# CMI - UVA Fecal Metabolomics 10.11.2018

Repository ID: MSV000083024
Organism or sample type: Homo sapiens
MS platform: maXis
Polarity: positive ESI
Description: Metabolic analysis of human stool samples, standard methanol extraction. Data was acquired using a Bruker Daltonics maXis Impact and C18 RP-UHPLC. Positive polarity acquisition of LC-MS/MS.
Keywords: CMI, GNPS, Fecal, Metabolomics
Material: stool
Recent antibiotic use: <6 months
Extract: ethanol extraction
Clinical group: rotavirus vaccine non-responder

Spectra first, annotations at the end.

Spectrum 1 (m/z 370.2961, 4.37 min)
83.0868 1
85.0280 62 C4H5O2+
86.0307 3
93.0702 2
95.0861 2
129.0727 1
132.1036 2
135.1169 3 C10H15+
144.1025 3 C7H14NO2+
157.0476 2
163.0783 2
181.0972 1
311.2227 10 C18H31O4+ (loss of C3H9N)
312.2234 1
324.2743 2
351.2098 1
368.2828 4
370.2967 100 C21H40NO4+ (precursor)
Spectrum 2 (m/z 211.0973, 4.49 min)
81.0727 6
83.0867 5
85.0391 5
104.9598 6
105.0335 87 C7H5O+
110.1016 5
117.0769 5
118.8700 6
130.9610 5
133.0168 7
135.1146 9
149.0600 100 C9H9O2+ (loss of C2H6O2)
149.1337 6
159.0200 6
171.0348 5
177.1243 5
193.1408 5
195.1371 7
Spectrum 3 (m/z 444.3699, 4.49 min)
79.0533 7
81.0716 10
85.0280 42 C4H5O2+
91.0541 13 C7H7+
105.0008 7
105.0698 16 C8H9+
107.0867 6
117.0692 9 C9H9+
119.0859 10 C9H11+
122.0269 33
128.0603 11
129.0702 25 C10H9+
131.0861 17 C10H11+
135.1163 7 C10H15+
143.0855 12 C11H11+
145.1016 12 C11H13+
155.0852 9 C12H11+
444.3699 100 C25H50NO5+ (precursor)
Spectrum 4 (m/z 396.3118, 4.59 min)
81.0688 2
83.0850 2 C6H11+
85.0277 38 C4H5O2+
86.0304 2
109.1009 1
111.1162 1
123.1166 1
133.1003 1
137.1359 1
144.1027 3 C7H14NO2+
145.1017 1
157.0500 2 C7H9O4+
217.1963 2 C16H25+
235.2094 2
337.2380 3 C20H33O4+ (loss of C3H9N)
338.2415 1
394.2956 2
396.3126 100 C23H42NO4+ (precursor)
Spectrum 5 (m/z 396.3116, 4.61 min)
81.0709 1
85.0282 40 C4H5O2+
86.0318 1
95.0841 1
97.1014 2 C7H13+
121.1017 1
135.1147 1
144.1020 2 C7H14NO2+
151.1102 1
165.1331 1
193.1567 1
217.1959 2
233.1885 1
235.2071 1
267.1584 1
337.2352 1
394.2967 1
396.3121 100 C23H42NO4+ (precursor)
Spectrum 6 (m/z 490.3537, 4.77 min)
79.0541 4 C6H7+
85.0284 37 C4H5O2+
91.0537 4 C7H7+
93.0688 3
95.0860 3 C7H11+
104.1056 3
105.0339 3 C7H5O+
105.0707 2 C8H9+
119.0852 4 C9H11+
131.0847 2 C10H11+
135.1184 2
144.1037 4
145.0516 3
149.0609 5
160.9936 2
334.0958 15
487.2946 2
490.3534 100 C29H48NO5+ (precursor)
Spectrum 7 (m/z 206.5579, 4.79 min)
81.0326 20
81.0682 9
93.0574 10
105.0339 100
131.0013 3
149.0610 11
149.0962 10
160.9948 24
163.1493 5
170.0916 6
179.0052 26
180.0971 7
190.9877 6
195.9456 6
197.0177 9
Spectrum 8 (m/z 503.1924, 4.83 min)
99.0450 4
105.0333 22 C7H5O+
106.0374 2
149.0600 100 C9H9O2+
150.0643 12
151.0664 1
193.0876 13
194.0919 1
337.1296 5 C17H21O7+

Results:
1 (370.2961): Fragments are those of a acylcarnitine. Mass fits CAR 14:1, C21H39NO4, as [M+H]+. Double-bond position and branching are not determined.
2 (211.0973): Ion C11H15O4+, likely [M+H]+ of C11H14O4; structure open. Likely class: Benzene and substituted derivatives.
Possible structures for C11H14O4 [M+H]+ (probability): 2-(2-Hydroxyethoxy)ethyl benzoate, O=C(OCCOCCO)c1ccccc1: 0.39; 2-(methoxymethoxy)ethyl benzoate, COCOCCOC(=O)c1ccccc1: 0.21; none of these: 0.40
3 (444.3699): acylcarnitine; CAR 18:0;O; C25H49NO5; [M+H]+.
4 (396.3118): acylcarnitine; CAR 16:2; C23H41NO4; [M+H]+. The chain is known only by its carbons and double bonds.
5 (396.3116): Level 3: CAR 16:2 | C23H41NO4 | [M+H]+.
6 (490.3537): The ion is C29H48NO5+.
7 (206.5579): Unknown.
8 (503.1924): Ion C26H31O10+, likely [M+H]+ of C26H30O10; structure open. Likely class: Benzene and substituted derivatives.
Possible structures for C26H30O10 [M+H]+ (probability): O=C(CCC(=O)OCCOCCOC(=O)c1ccccc1)OCCOCCOC(=O)c1ccccc1 (in silico): 0.22; none of these: 0.78
